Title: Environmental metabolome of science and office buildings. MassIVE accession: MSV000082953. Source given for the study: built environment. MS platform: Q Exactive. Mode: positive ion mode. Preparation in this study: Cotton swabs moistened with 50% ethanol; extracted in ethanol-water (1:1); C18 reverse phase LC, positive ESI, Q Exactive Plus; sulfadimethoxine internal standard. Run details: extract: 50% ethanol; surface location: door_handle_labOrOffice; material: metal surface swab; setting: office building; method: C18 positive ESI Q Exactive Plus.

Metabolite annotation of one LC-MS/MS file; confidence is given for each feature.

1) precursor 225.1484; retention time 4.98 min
dominant (33-100%): 225.1479 [precursor]
intermediate (8-33%): 81.0698 [C6H9+], 95.0854 [C7H11+], 99.0440 [C5H7O2+], 121.1010 [C9H13+], 149.0960 [C10H13O+], 161.9692, 180.0416, 207.1378 [C13H19O2+]
minor (0-8%): 57.0702 [C4H9+], 69.0700 [C5H9+], 95.0492 [C6H7O+], 107.0855 [C8H11+], 109.0649 [C7H9O+], 109.1012 [C8H13+], 119.0854 [C9H11+], 165.1275 [C11H17O+], 189.1273 [C13H17O+]
Result: The ion is C13H21O3+.

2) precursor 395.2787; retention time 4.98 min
dominant (33-100%): 125.0960 [C8H13O+], 127.1117 [C8H15O+], 155.1065 [C9H15O2+], 377.2701
intermediate (8-33%): 71.0492 [C4H7O+], 85.0647 [C5H9O+], 95.0856 [C7H11+], 99.0441 [C5H7O2+], 107.0854 [C8H11+], 109.1012 [C8H13+], 123.0804 [C8H11O+], 165.1275 [C11H17O+], 177.0544 [C10H9O3+], 189.1274 [C13H17O+], 207.1375 [C13H19O2+], 221.1534 [C14H21O2+], 295.2265 [C18H31O3+], 359.2586 [C23H35O3+]
Result: The ion is C23H39O5+.

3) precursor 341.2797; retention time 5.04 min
dominant (33-100%): 341.2794 [precursor]
intermediate (8-33%): 240.2321 [C15H30NO+]
minor (0-8%): 71.0856 [C5H11+], 81.0699 [C6H9+], 83.0855 [C6H11+], 95.0854 [C7H11+], 107.0855 [C8H11+], 109.1012 [C8H13+], 111.0803 [C7H11O+], 121.1011 [C9H13+], 125.0960 [C8H13O+], 155.1429 [C10H19O+], 169.1699 [C10H21N2+], 171.1129 [C8H15N2O2+], 175.0964, 233.2265 [C17H29+], 251.2368 [C17H31O+], 279.2312 [C18H31O2+]
Result: Ion formula probably C19H37N2O3+.

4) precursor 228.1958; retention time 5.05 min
dominant (33-100%): 81.0699 [C6H9+], 83.0855 [C6H11+], 95.0855 [C7H11+], 97.1012 [C7H13+], 109.1012 [C8H13+], 175.1481 [C13H19+], 193.1587 [C13H21O+]
intermediate (8-33%): 55.0546 [C4H7+], 67.0544 [C5H7+], 69.0700 [C5H9+], 93.0699 [C7H9+], 111.0803 [C7H11O+], 119.0855 [C9H11+], 133.1011 [C10H13+], 137.0961, 147.1167 [C11H15+], 211.1691 [C13H23O2+], 228.1969 [precursor]
Result: The ion is C13H26NO2+.

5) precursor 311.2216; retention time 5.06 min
dominant (33-100%): 71.0856 [C5H11+], 93.0698 [C7H9+], 95.0855 [C7H11+], 99.0803 [C6H11O+], 109.1011 [C8H13+], 155.1065 [C9H15O2+], 275.2005 [C18H27O2+], 293.2105 [C18H29O3+]
intermediate (8-33%): 67.0543 [C5H7+], 81.0699 [C6H9+], 83.0854 [C6H11+], 107.0854 [C8H11+], 111.0804 [C7H11O+], 119.0854 [C9H11+], 121.1012 [C9H13+], 123.0803 [C8H11O+], 151.1116 [C10H15O+], 311.2221 [precursor]
Result: The ion is C18H31O4+.

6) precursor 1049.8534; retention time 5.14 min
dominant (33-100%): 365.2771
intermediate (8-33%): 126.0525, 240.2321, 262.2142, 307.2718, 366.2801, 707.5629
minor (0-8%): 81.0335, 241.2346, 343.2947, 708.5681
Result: Not annotated.

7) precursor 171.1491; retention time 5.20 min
dominant (33-100%): 89.0709 [C3H9N2O+], 171.1492 [precursor]
intermediate (8-33%): 72.0444 [C3H6NO+], 83.0854 [C6H11+], 130.0499, 148.0184, 148.9769
minor (0-8%): 55.0545 [C4H7+], 69.0700 [C5H9+], 84.0444 [C4H6NO+], 97.0076, 107.0855 [C8H11+], 125.0960 [C8H13O+], 125.9611, 130.0079, 130.1590, 130.9663, 153.0909
Result: Ion C9H19N2O+, likely [M+H]+ of C9H18N2O; structure open.
Possible structures for C9H18N2O [M+H]+ (probability): 3-Cyclohexyl-1,1-dimethylurea, CN(C)C(=O)NC1CCCCC1 (14%) | other (86%)

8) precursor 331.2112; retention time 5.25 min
dominant (33-100%): 125.0960 [C8H13O+], 189.1121 [C9H17O4+]
intermediate (8-33%): 83.0855 [C6H11+], 97.1012 [C7H13+], 143.1066 [C8H15O2+], 171.1014 [C9H15O3+], 175.0965 [C8H15O4+]
minor (0-8%): 55.0545 [C4H7+], 67.0543, 81.0698, 93.0698, 107.0855 [C8H11+], 111.0804 [C7H11O+], 135.0803 [C9H11O+], 149.0596, 153.0908 [C9H13O2+], 190.1155, 313.2009 [C17H29O5+]
Result: Ion C17H31O6+, likely [M+H]+ of C17H30O6; structure open.
Possible structures for C17H30O6 [M+H]+ (probability): O=C(O)CCCCCCCOC(=O)CCCCCCCC(=O)O (in silico) (10%) | other (90%)

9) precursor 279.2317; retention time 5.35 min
dominant (33-100%): 67.0543 [C5H7+], 81.0699 [C6H9+], 95.0854 [C7H11+], 109.1011 [C8H13+], 149.0233, 279.2318 [precursor]
intermediate (8-33%): 69.0699 [C5H9+], 71.0855 [C5H11+], 93.0698 [C7H9+], 99.0803 [C6H11O+], 107.0855 [C8H11+], 121.1010 [C9H13+], 123.1167 [C9H15+], 133.1011 [C10H13+], 135.1167 [C10H15+], 137.1324 [C10H17+], 147.1166 [C11H15+], 261.2214 [C18H29O+]
Result: The ion is C18H31O2+.

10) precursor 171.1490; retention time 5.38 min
dominant (33-100%): 89.0709 [C3H9N2O+], 171.1491 [precursor]
intermediate (8-33%): 72.0444 [C3H6NO+], 83.0854 [C6H11+], 130.0498, 148.9769
minor (0-8%): 55.0545 [C4H7+], 69.0698, 84.0444 [C4H6NO+], 97.0076, 107.0855 [C8H11+], 111.0804 [C7H11O+], 125.0961 [C8H13O+], 130.0080, 130.1589, 130.9662, 148.0183, 153.0907
Result: Ion C9H19N2O+, likely [M+H]+ of C9H18N2O; structure open.
Possible structures for C9H18N2O [M+H]+ (probability): 3-Cyclohexyl-1,1-dimethylurea, CN(C)C(=O)NC1CCCCC1 (14%) | other (86%)

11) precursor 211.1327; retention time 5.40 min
dominant (33-100%): 99.0440 [C5H7O2+], 105.0335 [C7H5O+], 149.0597 [C9H9O2+], 170.0964
intermediate (8-33%): 69.0699 [C5H9+], 71.0492 [C4H7O+], 81.0698 [C6H9+], 83.0855 [C6H11+], 93.0698 [C7H9+], 95.0855 [C7H11+], 107.0855 [C8H11+], 109.1012 [C8H13+], 133.1012 [C10H13+], 135.1168 [C10H15+], 153.0909 [C9H13O2+], 175.1481, 193.1224 [C12H17O2+], 211.1308 [precursor]
Result: Ion C12H19O3+, likely [M+H]+ of C12H18O3; structure open.

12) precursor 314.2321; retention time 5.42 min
dominant (33-100%): 149.0596 [C9H9O2+], 205.1949 [C15H25+], 250.2163 [C16H28NO+], 251.2000 [C16H27O2+]
intermediate (8-33%): 67.0543 [C5H7+], 69.0699 [C5H9+], 81.0699 [C6H9+], 83.0854 [C6H11+], 93.0699 [C7H9+], 95.0854 [C7H11+], 107.0855 [C8H11+], 109.1011 [C8H13+], 116.0706 [C5H10NO2+], 121.1011 [C9H13+], 135.1167 [C10H15+], 149.1324 [C11H17+], 167.1430 [C11H19O+], 233.1900 [C16H25O+]
Result: The ion is C17H32NO4+.

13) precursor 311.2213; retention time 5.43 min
dominant (33-100%): 95.0855 [C7H11+], 109.1011 [C8H13+], 155.1065 [C9H15O2+], 209.1171 [C12H17O3+], 237.1120, 275.2001 [C18H27O2+], 293.2105 [C18H29O3+], 311.2197 [precursor]
intermediate (8-33%): 67.0543 [C5H7+], 71.0856 [C5H11+], 81.0698 [C6H9+], 93.0699 [C7H9+], 99.0804 [C6H11O+], 107.0855 [C8H11+], 125.0960 [C8H13O+], 137.0961 [C9H13O+], 139.1117 [C9H15O+], 151.1116 [C10H15O+]
Result: The ion is C18H31O4+. Likely class: Fatty Acyls.

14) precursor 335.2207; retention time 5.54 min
dominant (33-100%): 335.2188 [precursor]
intermediate (8-33%): 317.2103 [C20H29O3+]
minor (0-8%): 81.0698 [C6H9+], 83.0854 [C6H11+], 85.0648, 93.0698 [C7H9+], 95.0854 [C7H11+], 97.1011 [C7H13+], 105.0701 [C8H9+], 107.0853 [C8H11+], 109.1012 [C8H13+], 121.1010 [C9H13+], 125.0961 [C8H13O+], 133.1010 [C10H13+], 151.1117 [C10H15O+], 271.2052 [C19H27O+], 289.2155 [C19H29O2+], 299.1993
Result: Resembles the [M+H-2H2O]+ spectrum of FA 18:2;O3 (m/z 293.2111); the precursor differs by +C2H2O. Ion formula C20H31O4+. The formula is firmer than the structure.

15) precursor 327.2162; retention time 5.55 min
dominant (33-100%): 83.0855 [C6H11+], 111.0804 [C7H11O+], 125.0960 [C8H13O+], 175.0964 [C8H15O4+], 189.1120 [C9H17O4+]
intermediate (8-33%): 55.0545 [C4H7+], 69.0699 [C5H9+], 81.0699 [C6H9+], 93.0698 [C7H9+], 95.0854 [C7H11+], 97.1012 [C7H13+], 98.9841, 135.1168 [C10H15+], 139.0753 [C8H11O2+], 139.1116 [C9H15O+], 153.1273 [C10H17O+], 157.0859 [C8H13O3+], 291.1957 [C18H27O3+]
Result: Ion formula probably C18H31O5+.

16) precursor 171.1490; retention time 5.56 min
dominant (33-100%): 89.0708 [C3H9N2O+], 171.1490 [precursor]
intermediate (8-33%): 72.0444 [C3H6NO+], 83.0854 [C6H11+], 130.0498, 148.9769
minor (0-8%): 55.0545 [C4H7+], 69.0699 [C5H9+], 84.0443 [C4H6NO+], 97.0075, 97.1012 [C7H13+], 107.0855 [C8H11+], 125.0960 [C8H13O+], 130.0079, 130.1589, 130.9662, 148.0182, 153.0909
Result: Ion C9H19N2O+, likely [M+H]+ of C9H18N2O; structure open.
Possible structures for C9H18N2O [M+H]+ (probability): 3-Cyclohexyl-1,1-dimethylurea, CN(C)C(=O)NC1CCCCC1 (14%) | other (86%)

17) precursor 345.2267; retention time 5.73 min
dominant (33-100%): 101.0597 [C5H9O2+], 111.0440, 129.0545 [C6H9O3+], 147.0650 [C6H11O4+], 163.1480 [C12H19+], 181.1585 [C12H21O+], 199.1691
intermediate (8-33%): 55.0545 [C4H7+], 81.0699 [C6H9+], 83.0491 [C5H7O+], 83.0854 [C6H11+], 95.0855 [C7H11+], 97.1011 [C7H13+], 107.0855 [C8H11+], 121.1011 [C9H13+], 189.1121, 309.2059 [C18H29O4+], 327.2164 [C18H31O5+]
Result: Level 3: related to the [M+H]+ ion of 3-hydroxylauroyl glutamic acid, CCCCCCCCCC(O)CC(=O)NC(CCC(=O)O)C(=O)O, with +CH -N (-0.9952 Da). So [M+H]+ of C18H32O6. Treat the relationship as a lead only.

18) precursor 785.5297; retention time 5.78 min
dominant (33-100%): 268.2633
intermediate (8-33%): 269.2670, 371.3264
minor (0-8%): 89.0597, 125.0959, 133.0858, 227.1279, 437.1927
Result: No annotation.

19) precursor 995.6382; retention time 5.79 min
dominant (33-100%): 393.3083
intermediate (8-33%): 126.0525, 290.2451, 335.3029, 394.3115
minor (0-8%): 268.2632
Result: Not annotated.

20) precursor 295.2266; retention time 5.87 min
dominant (33-100%): 67.0543 [C5H7+], 81.0699 [C6H9+], 95.0855 [C7H11+], 99.0804 [C6H11O+], 277.2159 [C18H29O2+], 295.2265 [precursor]
intermediate (8-33%): 57.0702 [C4H9+], 71.0856 [C5H11+], 83.0855 [C6H11+], 93.0698 [C7H9+], 97.1012 [C7H13+], 107.0854 [C8H11+], 109.1012 [C8H13+], 121.1011 [C9H13+], 125.0960 [C8H13O+], 133.1011 [C10H13+], 151.1116 [C10H15O+], 179.1429 [C12H19O+]
Result: The ion is C18H31O3+.

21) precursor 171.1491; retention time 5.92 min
dominant (33-100%): 89.0709 [C3H9N2O+], 171.1491 [precursor]
intermediate (8-33%): 72.0444 [C3H6NO+], 83.0854 [C6H11+], 130.0498, 148.9769
minor (0-8%): 55.0545 [C4H7+], 69.0699, 84.0443 [C4H6NO+], 97.1012, 107.0856, 125.0960, 125.9610, 130.0080, 130.1588, 130.9663, 148.0182, 153.0910
Result: Ion C9H19N2O+, likely [M+H]+ of C9H18N2O; structure open.
Possible structures for C9H18N2O [M+H]+ (probability): 3-Cyclohexyl-1,1-dimethylurea, CN(C)C(=O)NC1CCCCC1 (14%) | other (86%)

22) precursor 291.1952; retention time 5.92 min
dominant (33-100%): 291.1949 [precursor]
intermediate (8-33%): 57.0701 [C4H9+], 67.0543 [C5H7+], 71.0855 [C5H11+], 81.0699 [C6H9+], 85.0648 [C5H9O+], 93.0698 [C7H9+], 95.0856 [C7H11+], 99.0803 [C6H11O+], 107.0855 [C8H11+], 109.1011 [C8H13+], 127.1117 [C8H15O+], 129.0697 [C10H9+], 163.1117 [C11H15O+], 171.1167 [C13H15+], 187.1116 [C13H15O+], 193.1223 [C12H17O2+], 273.1850 [C18H25O2+]
Result: The ion is C18H27O3+.

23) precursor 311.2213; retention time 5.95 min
dominant (33-100%): 95.0855 [C7H11+], 155.1065 [C9H15O2+], 293.2100 [C18H29O3+]
intermediate (8-33%): 67.0543 [C5H7+], 81.0698 [C6H9+], 93.0699 [C7H9+], 95.0491 [C6H7O+], 99.0804 [C6H11O+], 105.0334 [C7H5O+], 109.1011 [C8H13+], 119.0854 [C9H11+], 123.0803 [C8H11O+], 127.1116 [C8H15O+], 137.0960 [C9H13O+], 142.0862, 151.1116 [C10H15O+], 275.2002 [C18H27O2+], 292.2272
Result: The ion is C18H31O4+.

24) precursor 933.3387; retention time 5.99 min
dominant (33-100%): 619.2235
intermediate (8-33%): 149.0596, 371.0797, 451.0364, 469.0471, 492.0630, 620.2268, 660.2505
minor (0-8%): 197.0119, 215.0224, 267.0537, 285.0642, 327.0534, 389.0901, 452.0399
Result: No confident match or formula.

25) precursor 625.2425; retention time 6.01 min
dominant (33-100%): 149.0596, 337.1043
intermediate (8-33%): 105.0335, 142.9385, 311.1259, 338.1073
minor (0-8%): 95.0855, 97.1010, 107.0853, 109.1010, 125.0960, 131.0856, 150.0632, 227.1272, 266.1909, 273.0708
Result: Unknown.

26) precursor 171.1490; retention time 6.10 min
dominant (33-100%): 89.0708 [C3H9N2O+], 171.1490 [precursor]
intermediate (8-33%): 72.0444 [C3H6NO+], 130.0498
minor (0-8%): 55.0545 [C4H7+], 69.0700, 83.0854 [C6H11+], 84.0443 [C4H6NO+], 93.0697, 107.0855 [C8H11+], 109.1012, 111.0805, 125.0961, 130.1589, 130.9662, 148.0182, 148.9768, 153.0909
Result: Ion C9H19N2O+, likely [M+H]+ of C9H18N2O; structure open.
Possible structures for C9H18N2O [M+H]+ (probability): 3-Cyclohexyl-1,1-dimethylurea, CN(C)C(=O)NC1CCCCC1 (14%) | other (86%)

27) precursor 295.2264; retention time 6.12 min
dominant (33-100%): 277.2153 [C18H29O2+], 295.2264 [precursor]
intermediate (8-33%): 67.0543 [C5H7+], 69.0699 [C5H9+], 71.0855 [C5H11+], 79.0542 [C6H7+], 81.0699 [C6H9+], 83.0855 [C6H11+], 89.0596, 93.0698 [C7H9+], 95.0855 [C7H11+], 97.1012 [C7H13+], 99.0804 [C6H11O+], 107.0854 [C8H11+], 109.1012 [C8H13+], 121.1010 [C9H13+], 151.0964, 151.1114 [C10H15O+]
Result: The ion is C18H31O3+.

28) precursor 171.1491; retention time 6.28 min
dominant (33-100%): 89.0709 [C3H9N2O+], 171.1490 [precursor]
intermediate (8-33%): 72.0444 [C3H6NO+], 130.0498
minor (0-8%): 55.0545, 69.0699, 83.0854 [C6H11+], 84.0444 [C4H6NO+], 107.0854, 109.1011, 111.0802, 125.0961, 130.0861, 130.1589, 130.9664, 148.0182, 148.9769, 153.0910
Result: Ion C9H19N2O+, likely [M+H]+ of C9H18N2O; structure open.
Possible structures for C9H18N2O [M+H]+ (probability): 3-Cyclohexyl-1,1-dimethylurea, CN(C)C(=O)NC1CCCCC1 (14%) | other (86%)

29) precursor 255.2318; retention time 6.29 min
dominant (33-100%): 57.0701 [C4H9+], 67.0543 [C5H7+], 69.0699 [C5H9+], 71.0856 [C5H11+], 81.0698 [C6H9+], 83.0855 [C6H11+], 93.0699 [C7H9+], 95.0855 [C7H11+], 97.0648 [C6H9O+], 97.1012 [C7H13+], 107.0855 [C8H11+], 109.1011 [C8H13+], 121.1011 [C9H13+], 135.1168 [C10H15+], 149.1324, 191.1794 [C14H23+], 219.2104 [C16H27+], 255.2319 [precursor]
Result: The ion is C16H31O2+.
